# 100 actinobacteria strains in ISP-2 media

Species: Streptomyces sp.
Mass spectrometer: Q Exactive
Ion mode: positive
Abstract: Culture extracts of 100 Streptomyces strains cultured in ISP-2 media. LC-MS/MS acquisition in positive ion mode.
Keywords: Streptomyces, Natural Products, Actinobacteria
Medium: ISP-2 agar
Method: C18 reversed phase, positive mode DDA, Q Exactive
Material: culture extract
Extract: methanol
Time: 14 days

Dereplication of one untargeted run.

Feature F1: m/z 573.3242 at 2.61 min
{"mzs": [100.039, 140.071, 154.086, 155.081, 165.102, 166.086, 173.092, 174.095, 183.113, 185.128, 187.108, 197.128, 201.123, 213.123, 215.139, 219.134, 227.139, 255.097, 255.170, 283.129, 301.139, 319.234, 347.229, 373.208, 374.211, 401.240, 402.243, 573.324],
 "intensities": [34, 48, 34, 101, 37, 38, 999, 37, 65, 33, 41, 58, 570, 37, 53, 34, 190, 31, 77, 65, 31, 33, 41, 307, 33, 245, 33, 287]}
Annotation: C25H45N6O9+; most likely C25H44N6O9 as [M+H]+. No structure assigned. Class: Macrolactams.
Chance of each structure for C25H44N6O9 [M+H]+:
  O=C1CCC(=O)N(O)CCCCCNC(=O)CCC(=O)N(O)CCCCNC(=O)CCC(=O)N(O)CCCCN1: 0.18
  O=C1CCC(=O)N(O)CCCCCNC(=O)CCC(=O)N(O)CCCNC(=O)CCC(=O)N(O)CCCCCN1 (in silico): 0.07
  none of these: 0.75
Annotated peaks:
  m/z 140.071 C7H10NO2+
  m/z 155.081 C7H11N2O2+
  m/z 173.092 C7H13N2O3+
  m/z 183.113 C9H15N2O2+
  m/z 187.108 C8H15N2O3+
  m/z 197.128 C10H17N2O2+
  m/z 215.139 C10H19N2O3+
  m/z 227.139 C11H19N2O3+
  m/z 255.170 C13H23N2O3+
  m/z 347.229 C15H31N4O5+
  m/z 373.208 C16H29N4O6+
  m/z 401.240 C18H33N4O6+ (loss of C7H12N2O3)
  m/z 573.324 C25H45N6O9+ precursor

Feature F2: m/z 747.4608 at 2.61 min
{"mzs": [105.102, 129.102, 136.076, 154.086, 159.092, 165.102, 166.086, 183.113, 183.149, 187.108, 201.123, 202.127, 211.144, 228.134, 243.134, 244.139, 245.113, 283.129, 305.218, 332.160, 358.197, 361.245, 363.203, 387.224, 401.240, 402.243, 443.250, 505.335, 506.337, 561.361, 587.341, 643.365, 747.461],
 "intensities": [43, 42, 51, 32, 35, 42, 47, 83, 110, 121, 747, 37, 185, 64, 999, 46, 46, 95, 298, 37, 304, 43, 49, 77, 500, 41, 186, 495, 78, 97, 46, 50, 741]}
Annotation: C33H63N8O11+; most likely C33H62N8O11 as [M+H]+. No structure assigned.
Chance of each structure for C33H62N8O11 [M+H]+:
  CC(=O)NCCCCCN(O)C(=O)NCCCCCN(O)C(=O)CCC(=O)NCCCCCN(O)C(=O)CCC(=O)NCCCCCN(O)C(C)=O: 0.10
  CC(=O)N(O)CCCCCNC(=O)CCC(=O)N(O)CCCCCNC(=O)CCC(=O)N(O)CCCCCNC(=O)CCC(=O)N(O)CCCCN (in silico): 0.08
  none of these: 0.82
Annotated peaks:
  m/z 105.102 C4H13N2O+
  m/z 129.102 C6H13N2O+
  m/z 136.076 C8H10NO+
  m/z 165.102 C9H13N2O+
  m/z 166.086 C9H12NO2+
  m/z 183.113 C9H15N2O2+
  m/z 183.149 C10H19N2O+
  m/z 187.108 C8H15N2O3+
  m/z 211.144 C11H19N2O2+
  m/z 228.134 C10H18N3O3+
  m/z 243.134 C11H19N2O4+
  m/z 245.113 C10H17N2O5+
  m/z 283.129 C13H19N2O5+
  m/z 505.335 C22H45N6O7+
  m/z 643.365 C29H51N6O10+ (loss of C4H12N2O)
  m/z 747.461 C33H63N8O11+ precursor

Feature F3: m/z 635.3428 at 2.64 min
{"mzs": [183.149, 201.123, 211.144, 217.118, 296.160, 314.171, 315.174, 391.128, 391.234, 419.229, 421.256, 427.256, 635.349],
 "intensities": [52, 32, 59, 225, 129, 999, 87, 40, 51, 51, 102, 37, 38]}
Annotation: C30H47N6O9+; most likely C30H46N6O9 as [M+H]+. No structure assigned.
Chance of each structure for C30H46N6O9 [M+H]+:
  CC(C)CC(NC(=O)C1CCCN1C(=O)C1CCC(=O)N1)C(=O)N1CCCC1C(=O)N1CCCC1C(=O)NC(C(=O)O)C(C)O (in silico): 0.13
  CCC(C)C(NC(=O)C1CCCN1C(=O)C1CCC(=O)N1)C(=O)N1CCCC1C(=O)N1CCCC1C(=O)NC(C(=O)O)C(C)O (in silico): 0.03
  none of these: 0.84
Annotated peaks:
  m/z 183.149 C10H19N2O+
  m/z 211.144 C11H19N2O2+
  m/z 217.118 C9H17N2O4+
  m/z 296.160 C14H22N3O4+
  m/z 314.171 C14H24N3O5+

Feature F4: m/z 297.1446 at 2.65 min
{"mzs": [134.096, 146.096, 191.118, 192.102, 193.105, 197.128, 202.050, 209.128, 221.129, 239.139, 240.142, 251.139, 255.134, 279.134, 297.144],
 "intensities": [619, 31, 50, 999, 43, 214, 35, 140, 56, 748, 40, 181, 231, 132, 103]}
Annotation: C14H21N2O5+; most likely C14H20N2O5 as [M+H]+. No structure assigned. Class: Carboxylic acids and derivatives.
Chance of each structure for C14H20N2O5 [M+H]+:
  CC(=O)NC(CCCCn1cccc1C(=O)CO)C(=O)O (in silico): 0.11
  CC(=O)NC(CCCCn1c(C=O)ccc1CO)C(=O)O (in silico): 0.03
  none of these: 0.86
Annotated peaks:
  m/z 134.096 C9H12N+ (loss of C5H9NO5)
  m/z 191.118 C11H15N2O+ (loss of C3H6O4)
  m/z 192.102 C11H14NO2+ (loss of C3H7NO3)
  m/z 197.128 C10H17N2O2+ (loss of C4H4O3)
  m/z 209.128 C11H17N2O2+ (loss of C3H4O3)
  m/z 221.129 C12H17N2O2+ (loss of C2H4O3)
  m/z 239.139 C12H19N2O3+ (loss of C2H2O2)
  m/z 251.139 C13H19N2O3+ (loss of CH2O2)
  m/z 255.134 C12H19N2O4+ (loss of C2H2O)
  m/z 279.134 C14H19N2O4+ (loss of H2O)
  m/z 297.144 C14H21N2O5+ precursor

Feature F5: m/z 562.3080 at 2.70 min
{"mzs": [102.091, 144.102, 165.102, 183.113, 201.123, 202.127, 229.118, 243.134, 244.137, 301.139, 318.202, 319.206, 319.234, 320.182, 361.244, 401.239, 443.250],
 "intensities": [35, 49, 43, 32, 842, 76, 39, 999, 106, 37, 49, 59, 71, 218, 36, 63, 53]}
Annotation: C24H44N5O10+; most likely C24H43N5O10 as [M+H]+. No structure assigned.
Chance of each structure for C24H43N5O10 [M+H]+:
  CC(=O)N(O)CCCCCNC(=O)CCC(=O)N(O)CCCCCNC(=O)CCC(=O)N(O)CCCC(=O)O (in silico): 0.21
  none of these: 0.79
Annotated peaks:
  m/z 144.102 C7H14NO2+
  m/z 165.102 C9H13N2O+
  m/z 243.134 C11H19N2O4+
  m/z 318.202 C14H28N3O5+
  m/z 319.234 C14H31N4O4+
  m/z 320.182 C13H26N3O6+
  m/z 443.250 C20H35N4O7+ (loss of C4H9NO3)

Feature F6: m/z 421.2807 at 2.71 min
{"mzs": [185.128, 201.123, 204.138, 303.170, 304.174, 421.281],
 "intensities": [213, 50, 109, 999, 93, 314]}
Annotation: C22H37N4O4+; most likely C22H36N4O4 as [M+H]+. No structure assigned. Class: Benzene and substituted derivatives.
Chance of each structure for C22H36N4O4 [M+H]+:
  NCCCCCN(O)C(=O)CCC(=O)NCCCCCNC(=O)Cc1ccccc1 (in silico): 0.20
  none of these: 0.80
Annotated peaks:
  m/z 185.128 C9H17N2O2+
  m/z 204.138 C13H18NO+
  m/z 303.170 C17H23N2O3+ (loss of C5H14N2O)
  m/z 421.281 C22H37N4O4+ precursor

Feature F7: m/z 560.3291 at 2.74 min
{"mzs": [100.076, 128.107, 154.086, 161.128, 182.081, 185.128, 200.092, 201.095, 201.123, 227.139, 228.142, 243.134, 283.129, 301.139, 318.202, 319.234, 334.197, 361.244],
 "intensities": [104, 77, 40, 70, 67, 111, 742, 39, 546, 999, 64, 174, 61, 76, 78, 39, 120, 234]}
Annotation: C25H46N5O9+; most likely C25H45N5O9 as [M+H]+. No structure assigned.
Chance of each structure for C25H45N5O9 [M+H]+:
  CC(=O)NCCCCCN(O)C(=O)CCC(=O)NCCCCCN(O)C(=O)CCC(=O)NC(C(=O)O)C(C)C (in silico): 0.05
  CC(=O)NCCCCCN(O)C(=O)CCC(=O)NCCCCCN(O)C(=O)CCC(=O)NCCCCC(=O)O (in silico): 0.05
  CC(=O)N(O)CCCCCNC(=O)CCC(=O)N(O)CCCCCNC(=O)CCC(=O)N(O)CCCCC=O (in silico): 0.04
  none of these: 0.86
Annotated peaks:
  m/z 100.076 C5H10NO+
  m/z 128.107 C7H14NO+
  m/z 154.086 C8H12NO2+
  m/z 161.128 C7H17N2O2+
  m/z 182.081 C9H12NO3+
  m/z 185.128 C9H17N2O2+
  m/z 200.092 C9H14NO4+
  m/z 227.139 C11H19N2O3+
  m/z 243.134 C11H19N2O4+
  m/z 283.129 C13H19N2O5+
  m/z 301.139 C13H21N2O6+
  m/z 318.202 C14H28N3O5+
  m/z 334.197 C14H28N3O6+
  m/z 361.244 C16H33N4O5+ (loss of C9H13NO4)

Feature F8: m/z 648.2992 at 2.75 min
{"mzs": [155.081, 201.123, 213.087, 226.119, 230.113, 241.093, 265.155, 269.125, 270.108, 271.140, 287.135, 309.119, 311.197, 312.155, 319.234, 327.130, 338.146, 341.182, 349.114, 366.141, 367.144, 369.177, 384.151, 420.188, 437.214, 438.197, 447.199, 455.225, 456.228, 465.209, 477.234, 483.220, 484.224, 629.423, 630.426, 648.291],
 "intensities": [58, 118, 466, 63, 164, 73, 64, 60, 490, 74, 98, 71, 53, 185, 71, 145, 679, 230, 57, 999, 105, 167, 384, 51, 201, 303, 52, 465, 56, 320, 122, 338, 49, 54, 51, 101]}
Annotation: C29H42N7O10+; most likely C29H41N7O10 as [M+H]+. No structure assigned.
Annotated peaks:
  m/z 155.081 C7H11N2O2+
  m/z 213.087 C9H13N2O4+
  m/z 226.119 C10H16N3O3+
  m/z 230.113 C9H16N3O4+
  m/z 265.155 C14H21N2O3+
  m/z 269.125 C11H17N4O4+
  m/z 270.108 C11H16N3O5+
  m/z 312.155 C14H22N3O5+
  m/z 319.234 C14H31N4O4+
  m/z 384.151 C15H22N5O7+
  m/z 438.197 C19H28N5O7+
  m/z 455.225 C19H31N6O7+ (loss of C10H11NO3)
  m/z 465.209 C20H29N6O7+ (loss of C9H13NO3)
  m/z 477.234 C23H33N4O7+ (loss of C6H9N3O3)
  m/z 483.220 C20H31N6O8+ (loss of C9H11NO2)

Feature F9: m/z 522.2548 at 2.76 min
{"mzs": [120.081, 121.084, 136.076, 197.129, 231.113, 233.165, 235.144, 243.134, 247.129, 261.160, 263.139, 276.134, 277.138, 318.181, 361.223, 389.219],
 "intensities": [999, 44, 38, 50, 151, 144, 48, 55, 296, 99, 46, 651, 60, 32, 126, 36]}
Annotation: C24H36N5O8+; most likely C24H35N5O8 as [M+H]+. No structure assigned. Class: Polypeptides.
Annotated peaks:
  m/z 120.081 C8H10N+
  m/z 197.129 C10H17N2O2+
  m/z 231.113 C13H15N2O2+
  m/z 233.165 C14H21N2O+
  m/z 235.144 C13H19N2O2+
  m/z 243.134 C11H19N2O4+
  m/z 247.129 C10H19N2O5+
  m/z 261.160 C15H21N2O2+
  m/z 263.139 C14H19N2O3+
  m/z 276.134 C14H18N3O3+

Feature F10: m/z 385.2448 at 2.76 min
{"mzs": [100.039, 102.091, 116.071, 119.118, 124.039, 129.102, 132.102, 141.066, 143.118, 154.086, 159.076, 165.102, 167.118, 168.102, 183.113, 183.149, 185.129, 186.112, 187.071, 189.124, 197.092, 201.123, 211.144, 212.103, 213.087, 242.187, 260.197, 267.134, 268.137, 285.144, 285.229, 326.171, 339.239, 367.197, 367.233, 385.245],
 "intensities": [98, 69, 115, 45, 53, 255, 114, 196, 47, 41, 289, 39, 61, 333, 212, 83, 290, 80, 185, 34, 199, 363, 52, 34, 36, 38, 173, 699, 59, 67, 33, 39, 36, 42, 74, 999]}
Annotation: Ion formula C18H33N4O5+; adduct and structure open. Possibly formed in the source.
Annotated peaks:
  m/z 100.039 C4H6NO2+
  m/z 102.091 C5H12NO+
  m/z 116.071 C5H10NO2+
  m/z 119.118 C5H15N2O+
  m/z 124.039 C6H6NO2+
  m/z 129.102 C6H13N2O+
  m/z 132.102 C6H14NO2+
  m/z 141.066 C6H9N2O2+
  m/z 143.118 C7H15N2O+
  m/z 154.086 C8H12NO2+
  m/z 159.076 C6H11N2O3+
  m/z 165.102 C9H13N2O+
  m/z 167.118 C9H15N2O+
  m/z 168.102 C9H14NO2+
  m/z 183.113 C9H15N2O2+
  m/z 183.149 C10H19N2O+
  m/z 185.129 C9H17N2O2+
  m/z 186.112 C9H16NO3+ (loss of C9H17N3O2)
  m/z 187.071 C7H11N2O4+ (loss of C11H22N2O)
  m/z 189.124 C8H17N2O3+ (loss of C10H16N2O2)
  m/z 197.092 C9H13N2O3+ (loss of C9H20N2O2)
  m/z 211.144 C11H19N2O2+ (loss of C7H14N2O3)
  m/z 212.103 C9H14N3O3+ (loss of C9H19NO2)
  m/z 213.087 C9H13N2O4+ (loss of C9H20N2O)
  m/z 242.187 C12H24N3O2+ (loss of C6H9NO3)
  m/z 260.197 C12H26N3O3+ (loss of C6H7NO2)
  m/z 267.134 C13H19N2O4+ (loss of C5H14N2O)
  m/z 285.144 C13H21N2O5+ (loss of C5H12N2)
  m/z 285.229 C14H29N4O2+ (loss of C4H4O3)
  m/z 326.171 C15H24N3O5+ (loss of C3H9N)
  m/z 339.239 C17H31N4O3+ (loss of CH2O2)
  m/z 367.233 C18H31N4O4+ (loss of H2O)
  m/z 385.245 C18H33N4O5+ precursor

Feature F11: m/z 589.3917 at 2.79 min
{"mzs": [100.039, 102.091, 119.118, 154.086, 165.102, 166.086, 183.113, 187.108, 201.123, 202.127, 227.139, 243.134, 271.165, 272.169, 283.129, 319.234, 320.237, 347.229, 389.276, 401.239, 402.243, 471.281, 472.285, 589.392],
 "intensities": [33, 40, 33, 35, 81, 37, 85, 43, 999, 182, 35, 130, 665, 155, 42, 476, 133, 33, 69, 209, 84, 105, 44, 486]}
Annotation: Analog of deferoxamine (CC(=O)N(O)CCCCCNC(=O)CCC(=O)N(O)CCCCCNC(=O)CCC(=O)N(O)CCCCCN); mass difference +28.0313, +C2H4. That gives C27H52N6O8 ([M+H]+). The link is tentative.
Annotated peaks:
  m/z 100.039 C4H6NO2+
  m/z 102.091 C5H12NO+
  m/z 119.118 C5H15N2O+
  m/z 154.086 C8H12NO2+
  m/z 165.102 C9H13N2O+
  m/z 166.086 C9H12NO2+
  m/z 183.113 C9H15N2O2+
  m/z 243.134 C11H19N2O4+
  m/z 271.165 C13H23N2O4+
  m/z 283.129 C13H19N2O5+
  m/z 319.234 C14H31N4O4+
  m/z 389.276 C18H37N4O5+
  m/z 401.239 C18H33N4O6+ (loss of C9H20N2O2)
  m/z 471.281 C22H39N4O7+ (loss of C5H14N2O)
  m/z 589.392 C27H53N6O8+ precursor

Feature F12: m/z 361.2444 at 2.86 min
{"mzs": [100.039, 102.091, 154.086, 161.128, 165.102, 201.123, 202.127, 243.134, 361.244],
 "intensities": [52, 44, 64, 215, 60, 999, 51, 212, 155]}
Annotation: Ion formula C16H33N4O5+; adduct and structure open. Class: Fatty Acyls. Possibly formed in the source.
Annotated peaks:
  m/z 100.039 C4H6NO2+
  m/z 102.091 C5H12NO+
  m/z 154.086 C8H12NO2+
  m/z 161.128 C7H17N2O2+
  m/z 165.102 C9H13N2O+ (loss of C7H20N2O4)
  m/z 243.134 C11H19N2O4+ (loss of C5H14N2O)
  m/z 361.244 C16H33N4O5+ precursor

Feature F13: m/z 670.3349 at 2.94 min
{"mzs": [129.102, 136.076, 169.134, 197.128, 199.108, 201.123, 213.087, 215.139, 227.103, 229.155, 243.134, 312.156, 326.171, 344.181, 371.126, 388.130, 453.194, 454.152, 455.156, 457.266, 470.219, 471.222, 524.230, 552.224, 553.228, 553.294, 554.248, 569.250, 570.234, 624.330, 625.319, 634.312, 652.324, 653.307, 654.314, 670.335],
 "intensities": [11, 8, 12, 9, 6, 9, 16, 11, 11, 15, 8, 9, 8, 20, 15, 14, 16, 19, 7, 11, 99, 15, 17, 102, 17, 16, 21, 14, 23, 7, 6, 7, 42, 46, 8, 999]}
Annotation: Formula only (level 4): C33H44FN7O7, [M+H]+.
Annotated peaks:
  m/z 129.102 C6H13N2O+
  m/z 136.076 C8H10NO+
  m/z 169.134 C9H17N2O+
  m/z 197.128 C10H17N2O2+
  m/z 199.108 C9H15N2O3+
  m/z 215.139 C10H19N2O3+
  m/z 227.103 C10H15N2O4+
  m/z 229.155 C11H21N2O3+
  m/z 326.171 C15H24N3O5+
  m/z 453.194 C24H26FN4O4+
  m/z 454.152 C22H21FN5O5+
  m/z 552.224 C28H31FN5O6+ (loss of C5H14N2O)
  m/z 554.248 C27H34N6O7+•
  m/z 569.250 C28H34FN6O6+ (loss of C5H11NO)
  m/z 570.234 C28H33FN5O7+ (loss of C5H12N2)
  m/z 624.330 C32H43FN7O5+ (loss of CH2O2)
  m/z 634.312 C33H41FN7O5+ (loss of 2 H2O)
  m/z 652.324 C33H43FN7O6+ (loss of H2O)
  m/z 653.307 C33H42FN6O7+ (loss of NH3)
  m/z 670.335 C33H45FN7O7+ precursor

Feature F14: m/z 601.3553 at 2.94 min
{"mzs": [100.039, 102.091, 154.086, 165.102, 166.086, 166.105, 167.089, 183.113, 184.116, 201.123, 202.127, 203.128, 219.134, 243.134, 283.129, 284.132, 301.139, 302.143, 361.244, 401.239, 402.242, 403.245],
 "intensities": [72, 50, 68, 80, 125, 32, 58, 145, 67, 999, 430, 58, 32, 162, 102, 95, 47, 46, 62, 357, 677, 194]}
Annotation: C27H49N6O9+; most likely C27H48N6O9 as [M+H]+. No structure assigned.
Chance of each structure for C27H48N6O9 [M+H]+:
  deferrioxamine E, O=C1CCC(O)=NCCCCCN(O)C(=O)CCC(O)=NCCCCCN(O)C(=O)CCC(O)=NCCCCCN1O: 0.23
  none of these: 0.77
Annotated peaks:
  m/z 100.039 C4H6NO2+
  m/z 102.091 C5H12NO+
  m/z 154.086 C8H12NO2+
  m/z 165.102 C9H13N2O+
  m/z 166.086 C9H12NO2+
  m/z 183.113 C9H15N2O2+
  m/z 243.134 C11H19N2O4+
  m/z 283.129 C13H19N2O5+
  m/z 301.139 C13H21N2O6+
  m/z 361.244 C16H33N4O5+
  m/z 401.239 C18H33N4O6+

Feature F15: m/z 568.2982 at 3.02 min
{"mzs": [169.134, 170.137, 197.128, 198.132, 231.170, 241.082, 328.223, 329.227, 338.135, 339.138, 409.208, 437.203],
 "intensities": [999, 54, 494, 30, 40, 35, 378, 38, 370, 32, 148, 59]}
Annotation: C26H42N5O9+; most likely C26H41N5O9 as [M+H]+. No structure assigned. Class: Polypeptides.
Chance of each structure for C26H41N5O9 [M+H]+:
  CC(C)CC(NC(=O)C(NC(=O)C1CCCN1C(=O)C(CCC(=O)O)NC(=O)C1CCC(=O)N1)C(C)C)C(=O)O (in silico): 0.08
  CCC(C)C(NC(=O)C(NC(=O)C1CCCN1C(=O)C(CCC(=O)O)NC(=O)C1CCC(=O)N1)C(C)C)C(=O)O (in silico): 0.03
  none of these: 0.89
Annotated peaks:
  m/z 169.134 C9H17N2O+
  m/z 197.128 C10H17N2O2+
  m/z 328.223 C16H30N3O4+
  m/z 338.135 C15H20N3O6+
  m/z 409.208 C19H29N4O6+ (loss of C7H13NO3)
  m/z 437.203 C20H29N4O7+ (loss of C6H13NO2)

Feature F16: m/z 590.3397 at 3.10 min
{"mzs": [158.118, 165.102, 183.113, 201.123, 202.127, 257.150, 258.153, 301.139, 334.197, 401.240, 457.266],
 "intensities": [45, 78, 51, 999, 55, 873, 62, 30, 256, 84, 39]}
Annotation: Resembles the [M+H]+ spectrum of MFO-1 (CC(=O)N(O)CCCCCNC(=O)CCC(=O)N(O)CCCCCNC(=O)CCC(=O)N(O)CCCCC(=O)O, m/z 576.3239); the precursor differs by +CH2. Likely C26H47N5O10, observed as [M+H]+. The formula is firmer than the structure.
Annotated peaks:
  m/z 158.118 C8H16NO2+
  m/z 165.102 C9H13N2O+
  m/z 183.113 C9H15N2O2+
  m/z 257.150 C12H21N2O4+
  m/z 301.139 C13H21N2O6+
  m/z 334.197 C14H28N3O6+
  m/z 457.266 C21H37N4O7+ (loss of C5H11NO3)

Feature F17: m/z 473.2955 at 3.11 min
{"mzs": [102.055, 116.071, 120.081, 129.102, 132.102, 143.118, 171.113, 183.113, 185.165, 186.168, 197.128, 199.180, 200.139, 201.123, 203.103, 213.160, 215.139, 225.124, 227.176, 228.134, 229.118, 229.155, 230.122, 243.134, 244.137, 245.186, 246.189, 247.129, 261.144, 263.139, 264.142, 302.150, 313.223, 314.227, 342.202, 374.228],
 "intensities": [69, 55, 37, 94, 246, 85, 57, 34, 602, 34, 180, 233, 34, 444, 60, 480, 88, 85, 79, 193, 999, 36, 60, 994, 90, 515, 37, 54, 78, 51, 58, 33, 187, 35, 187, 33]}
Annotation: C22H41N4O7+; most likely C22H40N4O7 as [M+H]+. No structure assigned.
Annotated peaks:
  m/z 102.055 C4H8NO2+
  m/z 116.071 C5H10NO2+
  m/z 129.102 C6H13N2O+
  m/z 132.102 C6H14NO2+
  m/z 143.118 C7H15N2O+
  m/z 171.113 C8H15N2O2+
  m/z 185.165 C10H21N2O+
  m/z 197.128 C10H17N2O2+
  m/z 199.180 C11H23N2O+
  m/z 203.103 C8H15N2O4+
  m/z 213.160 C11H21N2O2+
  m/z 215.139 C10H19N2O3+
  m/z 225.124 C11H17N2O3+
  m/z 227.176 C12H23N2O2+
  m/z 228.134 C10H18N3O3+
  m/z 229.118 C10H17N2O4+
  m/z 243.134 C11H19N2O4+
  m/z 245.186 C12H25N2O3+
  m/z 247.129 C10H19N2O5+
  m/z 261.144 C11H21N2O5+
  m/z 313.223 C15H29N4O3+ (loss of C7H12O4)
  m/z 342.202 C16H28N3O5+ (loss of C6H13NO2)

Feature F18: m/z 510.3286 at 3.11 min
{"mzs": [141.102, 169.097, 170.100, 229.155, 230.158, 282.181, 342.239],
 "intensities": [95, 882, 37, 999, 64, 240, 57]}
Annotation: C25H44N5O6+; most likely C25H43N5O6 as [M+H]+. No structure assigned. Class: Polypeptides.
Annotated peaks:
  m/z 141.102 C7H13N2O+
  m/z 169.097 C8H13N2O2+
  m/z 229.155 C11H21N2O3+
  m/z 282.181 C14H24N3O3+
  m/z 342.239 C17H32N3O4+ (loss of C8H12N2O2)
